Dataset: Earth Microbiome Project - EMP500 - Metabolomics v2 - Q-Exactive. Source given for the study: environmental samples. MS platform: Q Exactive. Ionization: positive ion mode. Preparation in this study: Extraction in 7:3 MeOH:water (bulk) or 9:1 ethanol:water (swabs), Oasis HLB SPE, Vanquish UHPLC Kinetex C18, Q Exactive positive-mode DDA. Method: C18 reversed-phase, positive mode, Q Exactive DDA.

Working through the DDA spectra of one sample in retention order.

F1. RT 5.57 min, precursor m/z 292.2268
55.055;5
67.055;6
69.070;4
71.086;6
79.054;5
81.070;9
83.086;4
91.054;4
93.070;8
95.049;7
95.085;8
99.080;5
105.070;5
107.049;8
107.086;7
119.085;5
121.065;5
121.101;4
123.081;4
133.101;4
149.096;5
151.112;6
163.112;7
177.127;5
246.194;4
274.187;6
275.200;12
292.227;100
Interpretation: Tentative composition C18H30NO2+. Estimated probability 0.80.
Peak formulas, by exact mass: 55.055 C4H7+; 67.055 C5H7+; 69.070 C5H9+; 71.086 C5H11+; 79.054 C6H7+; 81.070 C6H9+; 83.086 C6H11+; 91.054 C7H7+; 93.070 C7H9+ loss of C11H21NO2; 95.049 C6H7O+ loss of C12H23NO; 95.085 C7H11+ loss of C11H19NO2; 99.080 C6H11O+ loss of C12H19NO; 105.070 C8H9+ loss of C10H21NO2; 107.049 C7H7O+ loss of C11H23NO; 107.086 C8H11+ loss of C10H19NO2; 119.085 C9H11+ loss of C9H19NO2; 121.065 C8H9O+ loss of C10H21NO; 123.081 C8H11O+ loss of C10H19NO; 149.096 C10H13O+ loss of C8H17NO; 151.112 C10H15O+ loss of C8H15NO; 163.112 C11H15O+ loss of C7H15NO; 177.127 C12H17O+ loss of C6H13NO; 275.200 C18H27O2+ loss of NH3; 292.227 C18H30NO2+ (precursor)

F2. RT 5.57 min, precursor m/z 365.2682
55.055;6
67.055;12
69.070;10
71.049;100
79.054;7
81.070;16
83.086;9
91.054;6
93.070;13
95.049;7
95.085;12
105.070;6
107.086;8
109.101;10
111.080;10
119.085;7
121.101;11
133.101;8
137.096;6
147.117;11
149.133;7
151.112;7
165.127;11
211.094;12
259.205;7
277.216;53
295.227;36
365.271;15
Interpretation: Ion formula C22H37O4+; adduct and structure open. Estimated probability 0.98.
Peak formulas, by exact mass: 55.055 C4H7+; 67.055 C5H7+; 69.070 C5H9+; 71.049 C4H7O+; 79.054 C6H7+; 81.070 C6H9+; 83.086 C6H11+; 91.054 C7H7+; 93.070 C7H9+; 95.049 C6H7O+; 95.085 C7H11+; 105.070 C8H9+; 107.086 C8H11+; 109.101 C8H13+; 111.080 C7H11O+; 119.085 C9H11+; 137.096 C9H13O+; 147.117 C11H15+; 149.133 C11H17+; 151.112 C10H15O+; 165.127 C11H17O+; 259.205 C18H27O+ loss of C4H10O3; 277.216 C18H29O2+ loss of C4H8O2; 295.227 C18H31O3+ loss of C4H6O; 365.271 C22H37O4+ (precursor)

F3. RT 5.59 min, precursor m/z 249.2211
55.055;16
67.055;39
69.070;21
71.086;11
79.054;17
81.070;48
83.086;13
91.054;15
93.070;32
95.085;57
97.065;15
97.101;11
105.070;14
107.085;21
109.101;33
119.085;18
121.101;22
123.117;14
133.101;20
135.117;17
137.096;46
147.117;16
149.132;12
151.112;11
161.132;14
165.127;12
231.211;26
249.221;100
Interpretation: Ion formula C17H29O+; adduct and structure open. Estimated probability 1.00.
Peak formulas, by exact mass: 55.055 C4H7+ loss of C13H22O; 67.055 C5H7+ loss of C12H22O; 69.070 C5H9+ loss of C12H20O; 71.086 C5H11+ loss of C12H18O; 79.054 C6H7+ loss of C11H22O; 81.070 C6H9+ loss of C11H20O; 83.086 C6H11+ loss of C11H18O; 91.054 C7H7+ loss of C10H22O; 93.070 C7H9+ loss of C10H20O; 95.085 C7H11+ loss of C10H18O; 97.065 C6H9O+ loss of C11H20; 97.101 C7H13+ loss of C10H16O; 105.070 C8H9+ loss of C9H20O; 107.085 C8H11+ loss of C9H18O; 109.101 C8H13+ loss of C9H16O; 119.085 C9H11+ loss of C8H18O; 123.117 C9H15+ loss of C8H14O; 135.117 C10H15+ loss of C7H14O; 137.096 C9H13O+ loss of C8H16; 147.117 C11H15+ loss of C6H14O; 149.132 C11H17+ loss of C6H12O; 151.112 C10H15O+ loss of C7H14; 161.132 C12H17+ loss of C5H12O; 165.127 C11H17O+ loss of C6H12; 231.211 C17H27+ loss of H2O; 249.221 C17H29O+ (precursor)

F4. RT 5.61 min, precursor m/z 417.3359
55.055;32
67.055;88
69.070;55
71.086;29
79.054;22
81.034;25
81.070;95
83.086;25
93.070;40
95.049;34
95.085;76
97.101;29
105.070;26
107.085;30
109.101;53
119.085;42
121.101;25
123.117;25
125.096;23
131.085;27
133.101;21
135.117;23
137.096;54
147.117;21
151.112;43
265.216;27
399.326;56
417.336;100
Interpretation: Ion formula C27H45O3+; adduct and structure open. Estimated probability 1.00.
Peak formulas, by exact mass: 55.055 C4H7+; 67.055 C5H7+; 69.070 C5H9+; 71.086 C5H11+; 79.054 C6H7+; 81.034 C5H5O+; 81.070 C6H9+; 83.086 C6H11+; 93.070 C7H9+; 95.049 C6H7O+; 95.085 C7H11+; 97.101 C7H13+; 105.070 C8H9+; 107.085 C8H11+; 109.101 C8H13+; 119.085 C9H11+; 123.117 C9H15+; 125.096 C8H13O+; 131.085 C10H11+; 135.117 C10H15+; 137.096 C9H13O+; 147.117 C11H15+; 151.112 C10H15O+; 265.216 C17H29O2+ loss of C10H16O; 399.326 C27H43O2+ loss of H2O; 417.336 C27H45O3+ (precursor)

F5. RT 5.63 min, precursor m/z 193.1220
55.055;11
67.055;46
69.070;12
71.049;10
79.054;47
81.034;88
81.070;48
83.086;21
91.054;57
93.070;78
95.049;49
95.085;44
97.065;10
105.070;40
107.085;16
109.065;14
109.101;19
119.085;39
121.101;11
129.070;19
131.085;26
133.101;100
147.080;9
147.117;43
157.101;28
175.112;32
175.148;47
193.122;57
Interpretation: Ion formula C12H17O2+; adduct and structure open. Estimated probability 1.00.
Peak formulas, by exact mass: 55.055 C4H7+ loss of C8H10O2; 67.055 C5H7+ loss of C7H10O2; 69.070 C5H9+ loss of C7H8O2; 71.049 C4H7O+ loss of C8H10O; 79.054 C6H7+ loss of C6H10O2; 81.034 C5H5O+ loss of C7H12O; 81.070 C6H9+ loss of C6H8O2; 83.086 C6H11+ loss of C6H6O2; 91.054 C7H7+ loss of C5H10O2; 93.070 C7H9+ loss of C5H8O2; 95.049 C6H7O+ loss of C6H10O; 95.085 C7H11+ loss of C5H6O2; 97.065 C6H9O+ loss of C6H8O; 105.070 C8H9+ loss of C4H8O2; 107.085 C8H11+ loss of C4H6O2; 109.065 C7H9O+ loss of C5H8O; 109.101 C8H13+ loss of C4H4O2; 119.085 C9H11+ loss of C3H6O2; 129.070 C10H9+ loss of C2H8O2; 131.085 C10H11+ loss of C2H6O2; 147.080 C10H11O+ loss of C2H6O; 147.117 C11H15+ loss of CH2O2; 157.101 C12H13+ loss of 2 H2O; 175.112 C12H15O+ loss of H2O; 193.122 C12H17O2+ (precursor)

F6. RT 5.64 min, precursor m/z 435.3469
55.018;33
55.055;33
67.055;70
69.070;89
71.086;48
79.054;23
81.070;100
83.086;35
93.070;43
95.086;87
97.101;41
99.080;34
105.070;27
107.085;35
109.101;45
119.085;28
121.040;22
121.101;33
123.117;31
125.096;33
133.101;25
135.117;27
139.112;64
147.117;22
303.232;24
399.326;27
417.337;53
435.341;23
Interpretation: Ion formula C27H47O4+; adduct and structure open. Estimated probability 0.97.
Peak formulas, by exact mass: 55.018 C3H3O+; 55.055 C4H7+; 67.055 C5H7+; 69.070 C5H9+; 71.086 C5H11+; 79.054 C6H7+; 81.070 C6H9+; 83.086 C6H11+; 93.070 C7H9+; 95.086 C7H11+; 97.101 C7H13+; 99.080 C6H11O+; 105.070 C8H9+; 107.085 C8H11+; 109.101 C8H13+; 119.085 C9H11+; 123.117 C9H15+; 125.096 C8H13O+; 135.117 C10H15+; 139.112 C9H15O+; 147.117 C11H15+; 303.232 C20H31O2+ loss of C7H16O2; 399.326 C27H43O2+ loss of 2 H2O; 417.337 C27H45O3+ loss of H2O

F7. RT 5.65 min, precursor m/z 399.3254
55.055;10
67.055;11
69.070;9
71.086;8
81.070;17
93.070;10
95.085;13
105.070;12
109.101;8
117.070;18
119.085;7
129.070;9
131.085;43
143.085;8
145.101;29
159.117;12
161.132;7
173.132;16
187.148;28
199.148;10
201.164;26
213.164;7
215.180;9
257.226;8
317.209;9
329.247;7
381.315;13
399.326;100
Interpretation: Ion formula C27H43O2+; adduct and structure open. Estimated probability 0.98. May be an in-source fragment of F4.
Peak formulas, by exact mass: 55.055 C4H7+; 67.055 C5H7+; 69.070 C5H9+; 71.086 C5H11+; 81.070 C6H9+; 93.070 C7H9+; 95.085 C7H11+; 105.070 C8H9+; 109.101 C8H13+; 117.070 C9H9+; 119.085 C9H11+; 129.070 C10H9+; 131.085 C10H11+; 143.085 C11H11+; 145.101 C11H13+; 159.117 C12H15+; 161.132 C12H17+; 173.132 C13H17+; 187.148 C14H19+; 199.148 C15H19+; 201.164 C15H21+ loss of C12H22O2; 213.164 C16H21+ loss of C11H22O2; 215.180 C16H23+ loss of C11H20O2; 257.226 C19H29+ loss of C8H14O2; 329.247 C22H33O2+ loss of C5H10; 381.315 C27H41O+ loss of H2O; 399.326 C27H43O2+ (precursor)

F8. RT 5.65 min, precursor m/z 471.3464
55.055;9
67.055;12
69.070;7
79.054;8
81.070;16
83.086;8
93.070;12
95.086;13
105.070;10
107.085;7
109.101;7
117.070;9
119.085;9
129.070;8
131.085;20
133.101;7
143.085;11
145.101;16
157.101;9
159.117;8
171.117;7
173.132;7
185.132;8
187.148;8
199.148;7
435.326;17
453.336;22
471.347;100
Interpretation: Ion formula C30H47O4+; adduct and structure open. Estimated probability 1.00.
Peak formulas, by exact mass: 55.055 C4H7+; 67.055 C5H7+; 69.070 C5H9+; 79.054 C6H7+; 81.070 C6H9+; 83.086 C6H11+; 93.070 C7H9+; 95.086 C7H11+; 105.070 C8H9+; 107.085 C8H11+; 109.101 C8H13+; 117.070 C9H9+; 119.085 C9H11+; 129.070 C10H9+; 131.085 C10H11+; 143.085 C11H11+; 145.101 C11H13+; 157.101 C12H13+; 159.117 C12H15+; 171.117 C13H15+; 173.132 C13H17+; 185.132 C14H17+; 187.148 C14H19+; 199.148 C15H19+; 435.326 C30H43O2+ loss of 2 H2O; 453.336 C30H45O3+ loss of H2O; 471.347 C30H47O4+ (precursor)

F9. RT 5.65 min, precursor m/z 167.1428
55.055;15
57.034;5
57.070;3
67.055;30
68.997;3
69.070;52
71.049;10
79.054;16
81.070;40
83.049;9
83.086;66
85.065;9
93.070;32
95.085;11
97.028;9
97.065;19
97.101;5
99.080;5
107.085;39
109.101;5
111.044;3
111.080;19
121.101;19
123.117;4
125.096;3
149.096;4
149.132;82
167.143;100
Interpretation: Level 3: related to the [M+H-2H2O]+ ion of 12-Hydroxy lauric acid, O=C(O)CCCCCCCCCCCO, with -CH2 (-14.0157 Da). Ion formula C11H19O+.
Peak formulas, by exact mass: 55.055 C4H7+ loss of C7H12O; 57.034 C3H5O+ loss of C8H14; 57.070 C4H9+ loss of C7H10O; 67.055 C5H7+ loss of C6H12O; 69.070 C5H9+ loss of C6H10O; 71.049 C4H7O+ loss of C7H12; 79.054 C6H7+ loss of C5H12O; 81.070 C6H9+ loss of C5H10O; 83.049 C5H7O+ loss of C6H12; 83.086 C6H11+ loss of C5H8O; 85.065 C5H9O+ loss of C6H10; 93.070 C7H9+ loss of C4H10O; 95.085 C7H11+ loss of C4H8O; 97.065 C6H9O+ loss of C5H10; 97.101 C7H13+ loss of C4H6O; 99.080 C6H11O+ loss of C5H8; 107.085 C8H11+ loss of C3H8O; 109.101 C8H13+ loss of C3H6O; 111.080 C7H11O+ loss of C4H8; 123.117 C9H15+ loss of C2H4O; 125.096 C8H13O+ loss of C3H6; 149.132 C11H17+ loss of H2O; 167.143 C11H19O+ (precursor)

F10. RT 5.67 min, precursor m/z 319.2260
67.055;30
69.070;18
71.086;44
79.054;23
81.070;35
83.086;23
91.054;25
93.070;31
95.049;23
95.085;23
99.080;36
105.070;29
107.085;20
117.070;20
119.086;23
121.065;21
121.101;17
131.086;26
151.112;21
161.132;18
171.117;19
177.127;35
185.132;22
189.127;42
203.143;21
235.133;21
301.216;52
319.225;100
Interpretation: Ion formula C20H31O3+; adduct and structure open. Estimated probability 1.00.
Peak formulas, by exact mass: 67.055 C5H7+; 69.070 C5H9+; 71.086 C5H11+; 79.054 C6H7+; 81.070 C6H9+; 83.086 C6H11+; 91.054 C7H7+; 93.070 C7H9+; 95.049 C6H7O+; 95.085 C7H11+; 99.080 C6H11O+; 105.070 C8H9+; 107.085 C8H11+; 117.070 C9H9+; 119.086 C9H11+; 121.065 C8H9O+ loss of C12H22O2; 131.086 C10H11+ loss of C10H20O3; 151.112 C10H15O+ loss of C10H16O2; 161.132 C12H17+ loss of C8H14O3; 171.117 C13H15+ loss of C7H16O3; 177.127 C12H17O+ loss of C8H14O2; 185.132 C14H17+ loss of C6H14O3; 189.127 C13H17O+ loss of C7H14O2; 203.143 C14H19O+ loss of C6H12O2; 235.133 C14H19O3+ loss of C6H12; 301.216 C20H29O2+ loss of H2O; 319.225 C20H31O3+ (precursor)

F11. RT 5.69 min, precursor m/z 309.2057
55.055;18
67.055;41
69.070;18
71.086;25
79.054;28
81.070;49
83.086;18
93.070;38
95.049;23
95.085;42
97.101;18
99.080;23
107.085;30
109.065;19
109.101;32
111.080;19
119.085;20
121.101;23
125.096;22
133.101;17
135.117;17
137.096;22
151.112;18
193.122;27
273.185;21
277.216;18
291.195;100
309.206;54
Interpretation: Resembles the [M+H]+ spectrum of FA 18:3;O (m/z 295.2268); the precursor differs by +O -H2. Ion C18H29O4+, neutral C18H28O4. Most simply CH2 oxidized to a carbonyl, position undetermined. The formula is firmer than the structure.
Peak formulas, by exact mass: 55.055 C4H7+; 67.055 C5H7+; 69.070 C5H9+; 71.086 C5H11+; 79.054 C6H7+; 81.070 C6H9+; 83.086 C6H11+; 93.070 C7H9+; 95.049 C6H7O+; 95.085 C7H11+; 97.101 C7H13+; 99.080 C6H11O+; 107.085 C8H11+; 109.065 C7H9O+; 109.101 C8H13+; 111.080 C7H11O+ loss of C11H18O3; 119.085 C9H11+ loss of C9H18O4; 125.096 C8H13O+ loss of C10H16O3; 135.117 C10H15+ loss of C8H14O4; 137.096 C9H13O+ loss of C9H16O3; 151.112 C10H15O+ loss of C8H14O3; 193.122 C12H17O2+ loss of C6H12O2; 291.195 C18H27O3+ loss of H2O; 309.206 C18H29O4+ (precursor)

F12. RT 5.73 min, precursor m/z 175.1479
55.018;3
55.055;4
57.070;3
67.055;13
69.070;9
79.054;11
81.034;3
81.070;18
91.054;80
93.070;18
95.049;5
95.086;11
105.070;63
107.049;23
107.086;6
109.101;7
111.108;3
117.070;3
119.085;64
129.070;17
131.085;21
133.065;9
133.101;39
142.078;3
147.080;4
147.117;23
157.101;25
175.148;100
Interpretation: Ion formula C13H19+; adduct and structure open. Estimated probability 0.99.
Peak formulas, by exact mass: 55.055 C4H7+ loss of C9H12; 57.070 C4H9+ loss of C9H10; 67.055 C5H7+ loss of C8H12; 69.070 C5H9+ loss of C8H10; 79.054 C6H7+ loss of C7H12; 81.070 C6H9+ loss of C7H10; 91.054 C7H7+ loss of C6H12; 93.070 C7H9+ loss of C6H10; 95.086 C7H11+ loss of C6H8; 105.070 C8H9+ loss of C5H10; 107.086 C8H11+ loss of C5H8; 109.101 C8H13+ loss of C5H6; 119.085 C9H11+ loss of C4H8; 131.085 C10H11+ loss of C3H8; 147.117 C11H15+ loss of C2H4; 175.148 C13H19+ (precursor)

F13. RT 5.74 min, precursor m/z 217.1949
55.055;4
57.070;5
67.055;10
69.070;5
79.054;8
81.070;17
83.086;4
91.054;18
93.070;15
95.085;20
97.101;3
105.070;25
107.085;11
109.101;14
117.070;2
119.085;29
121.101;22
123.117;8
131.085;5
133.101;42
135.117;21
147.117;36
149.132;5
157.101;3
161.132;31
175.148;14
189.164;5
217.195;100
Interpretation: Ion formula C16H25+; adduct and structure open. Estimated probability 1.00.
Peak formulas, by exact mass: 55.055 C4H7+ loss of C12H18; 57.070 C4H9+ loss of C12H16; 67.055 C5H7+ loss of C11H18; 69.070 C5H9+ loss of C11H16; 79.054 C6H7+ loss of C10H18; 81.070 C6H9+ loss of C10H16; 83.086 C6H11+ loss of C10H14; 91.054 C7H7+ loss of C9H18; 93.070 C7H9+ loss of C9H16; 95.085 C7H11+ loss of C9H14; 97.101 C7H13+ loss of C9H12; 105.070 C8H9+ loss of C8H16; 107.085 C8H11+ loss of C8H14; 109.101 C8H13+ loss of C8H12; 117.070 C9H9+ loss of C7H16; 119.085 C9H11+ loss of C7H14; 123.117 C9H15+ loss of C7H10; 131.085 C10H11+ loss of C6H14; 135.117 C10H15+ loss of C6H10; 147.117 C11H15+ loss of C5H10; 149.132 C11H17+ loss of C5H8; 161.132 C12H17+ loss of C4H8; 175.148 C13H19+ loss of C3H6; 189.164 C14H21+ loss of C2H4; 217.195 C16H25+ (precursor)

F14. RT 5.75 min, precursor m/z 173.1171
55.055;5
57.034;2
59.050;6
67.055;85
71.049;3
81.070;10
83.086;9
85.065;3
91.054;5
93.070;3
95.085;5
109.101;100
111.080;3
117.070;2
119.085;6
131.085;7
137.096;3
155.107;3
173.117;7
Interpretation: Ion formula C9H17O3+; adduct and structure open. Estimated probability 1.00.
Peak formulas, by exact mass: 55.055 C4H7+ loss of C5H10O3; 59.050 C3H7O+ loss of C6H10O2; 67.055 C5H7+ loss of C4H10O3; 81.070 C6H9+ loss of C3H8O3; 83.086 C6H11+ loss of C3H6O3; 91.054 C7H7+ loss of C2H10O3; 95.085 C7H11+ loss of C2H6O3; 109.101 C8H13+ loss of CH2O2 + H2O; 119.085 C9H11+ loss of 3 H2O; 173.117 C9H17O3+ (precursor)

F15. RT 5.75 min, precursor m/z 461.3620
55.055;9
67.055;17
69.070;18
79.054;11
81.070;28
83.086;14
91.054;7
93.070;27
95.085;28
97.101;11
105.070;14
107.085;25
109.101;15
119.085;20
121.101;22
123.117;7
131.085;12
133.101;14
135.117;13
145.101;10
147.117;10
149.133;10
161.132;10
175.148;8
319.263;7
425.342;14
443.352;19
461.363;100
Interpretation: Ion formula C29H49O4+; adduct and structure open. Estimated probability 0.99.
Peak formulas, by exact mass: 55.055 C4H7+; 67.055 C5H7+; 69.070 C5H9+; 79.054 C6H7+; 81.070 C6H9+; 83.086 C6H11+; 91.054 C7H7+; 93.070 C7H9+; 95.085 C7H11+; 97.101 C7H13+; 105.070 C8H9+; 107.085 C8H11+; 109.101 C8H13+; 119.085 C9H11+; 123.117 C9H15+; 131.085 C10H11+; 135.117 C10H15+; 145.101 C11H13+; 147.117 C11H15+; 149.133 C11H17+; 161.132 C12H17+; 175.148 C13H19+; 319.263 C21H35O2+ loss of C8H14O2; 425.342 C29H45O2+ loss of 2 H2O; 443.352 C29H47O3+ loss of H2O; 461.363 C29H49O4+ (precursor)

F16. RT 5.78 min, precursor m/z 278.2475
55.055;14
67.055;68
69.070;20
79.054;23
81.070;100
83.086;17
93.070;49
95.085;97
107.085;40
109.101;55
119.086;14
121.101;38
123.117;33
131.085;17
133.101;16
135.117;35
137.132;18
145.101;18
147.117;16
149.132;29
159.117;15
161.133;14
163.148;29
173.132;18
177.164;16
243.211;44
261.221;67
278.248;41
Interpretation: Ion formula C18H32NO+; adduct and structure open. Likely class: Fatty Acyls. Estimated probability 0.98.
Peak formulas, by exact mass: 55.055 C4H7+; 67.055 C5H7+; 69.070 C5H9+; 79.054 C6H7+ loss of C12H25NO; 81.070 C6H9+ loss of C12H23NO; 83.086 C6H11+ loss of C12H21NO; 93.070 C7H9+ loss of C11H23NO; 95.085 C7H11+ loss of C11H21NO; 107.085 C8H11+ loss of C10H21NO; 109.101 C8H13+ loss of C10H19NO; 119.086 C9H11+ loss of C9H21NO; 123.117 C9H15+ loss of C9H17NO; 131.085 C10H11+ loss of C8H21NO; 135.117 C10H15+ loss of C8H17NO; 137.132 C10H17+ loss of C8H15NO; 145.101 C11H13+ loss of C7H19NO; 147.117 C11H15+ loss of C7H17NO; 149.132 C11H17+ loss of C7H15NO; 161.133 C12H17+ loss of C6H15NO; 163.148 C12H19+ loss of C6H13NO; 177.164 C13H21+ loss of C5H11NO; 243.211 C18H27+ loss of H2O + NH3; 261.221 C18H29O+ loss of NH3; 278.248 C18H32NO+ (precursor)

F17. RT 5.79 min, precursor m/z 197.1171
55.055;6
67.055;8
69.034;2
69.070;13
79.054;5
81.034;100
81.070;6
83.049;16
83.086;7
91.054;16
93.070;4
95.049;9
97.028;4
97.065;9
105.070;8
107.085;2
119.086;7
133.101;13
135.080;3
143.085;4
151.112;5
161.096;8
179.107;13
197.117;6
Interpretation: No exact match. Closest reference: Dihydrojasmonic Acid, CCCCCC1C(=O)CCC1CC(=O)O ([M+H-H2O]+ 195.1380), shifted by +1.9793 (+O -CH2). Ion formula C11H17O3+. The link is tentative.
Peak formulas, by exact mass: 55.055 C4H7+ loss of C7H10O3; 67.055 C5H7+ loss of C6H10O3; 69.034 C4H5O+ loss of C7H12O2; 69.070 C5H9+ loss of C6H8O3; 79.054 C6H7+ loss of C5H10O3; 81.034 C5H5O+ loss of C6H12O2; 81.070 C6H9+ loss of C5H8O3; 83.049 C5H7O+ loss of C6H10O2; 83.086 C6H11+ loss of C5H6O3; 91.054 C7H7+ loss of C4H10O3; 93.070 C7H9+ loss of C4H8O3; 95.049 C6H7O+ loss of C5H10O2; 97.028 C5H5O2+ loss of C6H12O; 97.065 C6H9O+ loss of C5H8O2; 105.070 C8H9+ loss of C3H8O3; 107.085 C8H11+ loss of C3H6O3; 119.086 C9H11+ loss of C2H6O3; 135.080 C9H11O+ loss of C2H6O2; 151.112 C10H15O+ loss of CH2O2; 161.096 C11H13O+ loss of 2 H2O; 179.107 C11H15O2+ loss of H2O; 197.117 C11H17O3+ (precursor)

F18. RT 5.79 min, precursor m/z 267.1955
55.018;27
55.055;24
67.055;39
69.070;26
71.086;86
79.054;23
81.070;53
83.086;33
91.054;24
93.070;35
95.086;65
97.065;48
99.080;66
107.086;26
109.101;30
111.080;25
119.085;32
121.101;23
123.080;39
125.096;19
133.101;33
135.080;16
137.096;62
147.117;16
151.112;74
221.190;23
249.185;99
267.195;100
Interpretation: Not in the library, but it fragments like FA 18:3;O offset by -28.0313 = -C2H4. Ion C16H27O3+, neutral C16H26O3. Probably C2H4 fewer (chain two carbons shorter); the site is not known. The formula is firmer than the structure.
Peak formulas, by exact mass: 55.018 C3H3O+; 55.055 C4H7+; 67.055 C5H7+; 69.070 C5H9+ loss of C11H18O3; 71.086 C5H11+ loss of C11H16O3; 79.054 C6H7+ loss of C10H20O3; 81.070 C6H9+ loss of C10H18O3; 83.086 C6H11+ loss of C10H16O3; 91.054 C7H7+ loss of C9H20O3; 93.070 C7H9+ loss of C9H18O3; 95.086 C7H11+ loss of C9H16O3; 97.065 C6H9O+ loss of C10H18O2; 99.080 C6H11O+ loss of C10H16O2; 107.086 C8H11+ loss of C8H16O3; 109.101 C8H13+ loss of C8H14O3; 111.080 C7H11O+ loss of C9H16O2; 119.085 C9H11+ loss of C7H16O3; 123.080 C8H11O+ loss of C8H16O2; 125.096 C8H13O+ loss of C8H14O2; 135.080 C9H11O+ loss of C7H16O2; 137.096 C9H13O+ loss of C7H14O2; 147.117 C11H15+ loss of C5H12O3; 151.112 C10H15O+ loss of C6H12O2; 221.190 C15H25O+ loss of CH2O2; 249.185 C16H25O2+ loss of H2O; 267.195 C16H27O3+ (precursor)

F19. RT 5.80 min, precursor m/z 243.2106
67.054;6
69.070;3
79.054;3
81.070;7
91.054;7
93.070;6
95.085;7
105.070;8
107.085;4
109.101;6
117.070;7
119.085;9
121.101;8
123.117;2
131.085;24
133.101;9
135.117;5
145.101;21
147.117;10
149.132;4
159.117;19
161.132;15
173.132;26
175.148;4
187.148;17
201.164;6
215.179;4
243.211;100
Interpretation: Ion formula C18H27+; adduct and structure open. Estimated probability 1.00.
Peak formulas, by exact mass: 67.054 C5H7+ loss of C13H20; 69.070 C5H9+ loss of C13H18; 79.054 C6H7+ loss of C12H20; 81.070 C6H9+ loss of C12H18; 91.054 C7H7+ loss of C11H20; 93.070 C7H9+ loss of C11H18; 95.085 C7H11+ loss of C11H16; 105.070 C8H9+ loss of C10H18; 107.085 C8H11+ loss of C10H16; 109.101 C8H13+ loss of C10H14; 117.070 C9H9+ loss of C9H18; 119.085 C9H11+ loss of C9H16; 123.117 C9H15+ loss of C9H12; 131.085 C10H11+ loss of C8H16; 135.117 C10H15+ loss of C8H12; 145.101 C11H13+ loss of C7H14; 147.117 C11H15+ loss of C7H12; 149.132 C11H17+ loss of C7H10; 159.117 C12H15+ loss of C6H12; 161.132 C12H17+ loss of C6H10; 173.132 C13H17+ loss of C5H10; 175.148 C13H19+ loss of C5H8; 187.148 C14H19+ loss of C4H8; 201.164 C15H21+ loss of C3H6; 215.179 C16H23+ loss of C2H4; 243.211 C18H27+ (precursor)

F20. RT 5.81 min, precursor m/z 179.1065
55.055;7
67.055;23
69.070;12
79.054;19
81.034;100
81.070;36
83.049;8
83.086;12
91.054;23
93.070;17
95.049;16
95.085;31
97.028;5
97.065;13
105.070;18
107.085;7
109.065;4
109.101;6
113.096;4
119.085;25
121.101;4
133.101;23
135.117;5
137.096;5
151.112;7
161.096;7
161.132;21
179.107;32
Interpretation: Ion formula C11H15O2+; adduct and structure open. May be an in-source fragment. Estimated probability 1.00.
Peak formulas, by exact mass: 55.055 C4H7+ loss of C7H8O2; 67.055 C5H7+ loss of C6H8O2; 69.070 C5H9+ loss of C6H6O2; 79.054 C6H7+ loss of C5H8O2; 81.034 C5H5O+ loss of C6H10O; 81.070 C6H9+ loss of C5H6O2; 83.049 C5H7O+ loss of C6H8O; 83.086 C6H11+ loss of C5H4O2; 91.054 C7H7+ loss of C4H8O2; 93.070 C7H9+ loss of C4H6O2; 95.049 C6H7O+ loss of C5H8O; 95.085 C7H11+ loss of C4H4O2; 97.028 C5H5O2+ loss of C6H10; 97.065 C6H9O+ loss of C5H6O; 105.070 C8H9+ loss of C3H6O2; 107.085 C8H11+ loss of C3H4O2; 109.101 C8H13+ loss of C3H2O2; 113.096 C7H13O+ loss of C4H2O; 119.085 C9H11+ loss of C2H4O2; 135.117 C10H15+ loss of CO2; 137.096 C9H13O+ loss of C2H2O; 151.112 C10H15O+ loss of CO; 161.096 C11H13O+ loss of H2O; 179.107 C11H15O2+ (precursor)
